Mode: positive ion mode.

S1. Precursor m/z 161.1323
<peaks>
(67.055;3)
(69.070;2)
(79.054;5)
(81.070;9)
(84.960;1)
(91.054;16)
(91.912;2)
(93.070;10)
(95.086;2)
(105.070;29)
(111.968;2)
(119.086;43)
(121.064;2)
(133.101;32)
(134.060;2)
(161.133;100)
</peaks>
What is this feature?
Composition C12H17+; not identified further. Elutes at 320 s.
Peaks:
  67.055 C5H7+
  69.070 C5H9+
  79.054 C6H7+
  81.070 C6H9+
  91.054 C7H7+
  93.070 C7H9+
  95.086 C7H11+
  105.070 C8H9+
  119.086 C9H11+
  133.101 C10H13+
  161.133 C12H17+ precursor

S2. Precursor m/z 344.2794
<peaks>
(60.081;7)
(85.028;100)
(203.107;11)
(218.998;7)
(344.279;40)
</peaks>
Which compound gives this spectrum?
Composition C19H38NO4+; not identified further. Elutes at 324 s.
Peaks:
  60.081 C3H10N+
  85.028 C4H5O2+
  344.279 C19H38NO4+ precursor

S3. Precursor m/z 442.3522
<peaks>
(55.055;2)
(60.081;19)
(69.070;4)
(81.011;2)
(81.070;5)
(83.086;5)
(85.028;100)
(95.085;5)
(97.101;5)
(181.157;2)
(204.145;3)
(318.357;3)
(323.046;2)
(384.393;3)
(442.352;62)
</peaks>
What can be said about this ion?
Lipid: CAR 18:1;O (C25H47NO5, [M+H]+). Elutes at 319 s.
Peaks:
  60.081 C3H10N+
  69.070 C5H9+
  81.070 C6H9+
  83.086 C6H11+
  85.028 C4H5O2+
  95.085 C7H11+
  97.101 C7H13+
  442.352 C25H48NO5+ precursor

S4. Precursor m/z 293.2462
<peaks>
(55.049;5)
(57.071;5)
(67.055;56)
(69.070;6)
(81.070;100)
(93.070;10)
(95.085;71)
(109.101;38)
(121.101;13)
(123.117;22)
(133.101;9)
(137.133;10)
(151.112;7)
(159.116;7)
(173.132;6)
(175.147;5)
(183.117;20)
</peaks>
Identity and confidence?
Composition C19H33O2+; not identified further. Elutes at 324 s.
Peaks:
  57.071 C4H9+
  67.055 C5H7+
  69.070 C5H9+
  81.070 C6H9+
  93.070 C7H9+
  95.085 C7H11+
  109.101 C8H13+
  121.101 C9H13+
  123.117 C9H15+
  133.101 C10H13+
  137.133 C10H17+
  151.112 C10H15O+
  159.116 C12H15+
  175.147 C13H19+

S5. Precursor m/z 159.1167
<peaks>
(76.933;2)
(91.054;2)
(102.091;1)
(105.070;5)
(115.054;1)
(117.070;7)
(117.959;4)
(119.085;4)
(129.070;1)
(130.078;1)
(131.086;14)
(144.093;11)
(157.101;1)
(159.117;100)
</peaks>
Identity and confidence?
Composition C12H15+; not identified further. Elutes at 321 s.
Peaks:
  91.054 C7H7+
  105.070 C8H9+
  115.054 C9H7+
  117.070 C9H9+
  119.085 C9H11+
  129.070 C10H9+
  131.086 C10H11+
  144.093 C11H12+•
  159.117 C12H15+ precursor

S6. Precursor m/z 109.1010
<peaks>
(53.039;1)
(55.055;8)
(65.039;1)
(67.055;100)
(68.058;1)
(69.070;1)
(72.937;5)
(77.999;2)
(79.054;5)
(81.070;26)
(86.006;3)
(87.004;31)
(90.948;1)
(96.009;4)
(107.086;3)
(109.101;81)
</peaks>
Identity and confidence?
Composition C8H13+; not identified further. Elutes at 320 s.
Peaks:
  55.055 C4H7+
  67.055 C5H7+
  79.054 C6H7+
  81.070 C6H9+
  109.101 C8H13+ precursor

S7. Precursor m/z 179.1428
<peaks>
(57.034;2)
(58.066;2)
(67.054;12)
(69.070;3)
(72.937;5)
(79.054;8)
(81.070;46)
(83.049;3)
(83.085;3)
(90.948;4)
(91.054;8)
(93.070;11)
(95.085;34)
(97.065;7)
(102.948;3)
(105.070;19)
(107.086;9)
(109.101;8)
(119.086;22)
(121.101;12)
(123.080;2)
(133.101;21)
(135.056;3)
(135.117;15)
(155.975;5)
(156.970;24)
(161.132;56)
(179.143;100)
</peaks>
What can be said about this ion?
Composition C12H19O+; not identified further. Elutes at 320 s.
Peaks:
  57.034 C3H5O+
  67.054 C5H7+
  69.070 C5H9+
  79.054 C6H7+
  81.070 C6H9+
  83.049 C5H7O+
  83.085 C6H11+
  91.054 C7H7+
  93.070 C7H9+
  95.085 C7H11+
  97.065 C6H9O+
  105.070 C8H9+
  107.086 C8H11+
  109.101 C8H13+
  119.086 C9H11+
  121.101 C9H13+
  123.080 C8H11O+
  133.101 C10H13+
  135.117 C10H15+
  161.132 C12H17+
  179.143 C12H19O+ precursor

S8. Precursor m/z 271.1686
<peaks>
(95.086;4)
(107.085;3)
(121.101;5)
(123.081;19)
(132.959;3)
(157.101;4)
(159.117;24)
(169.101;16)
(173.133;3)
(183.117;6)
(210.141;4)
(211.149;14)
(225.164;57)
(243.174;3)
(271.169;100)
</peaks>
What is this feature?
Composition C18H23O2+; not identified further. Elutes at 322 s.
Peaks:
  95.086 C7H11+
  107.085 C8H11+
  121.101 C9H13+
  123.081 C8H11O+
  157.101 C12H13+
  159.117 C12H15+
  169.101 C13H13+
  173.133 C13H17+
  183.117 C14H15+
  211.149 C16H19+
  225.164 C17H21+
  243.174 C17H23O+
  271.169 C18H23O2+ precursor

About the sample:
Organism: Mus musculus
MS platform: Q Exactive
Preparation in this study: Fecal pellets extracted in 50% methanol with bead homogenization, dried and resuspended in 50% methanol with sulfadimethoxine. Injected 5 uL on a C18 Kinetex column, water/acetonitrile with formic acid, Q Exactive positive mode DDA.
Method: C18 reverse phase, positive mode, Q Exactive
Setting: normal light:dark cycle
Time: day -1
Material: feces
Treatment: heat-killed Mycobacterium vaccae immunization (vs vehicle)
Social defeat: SD
Latitude and longitude as deposited: 40.10 N, 107.25 W
Strain: C57BL/6N
Project: ONR Primary - Stool
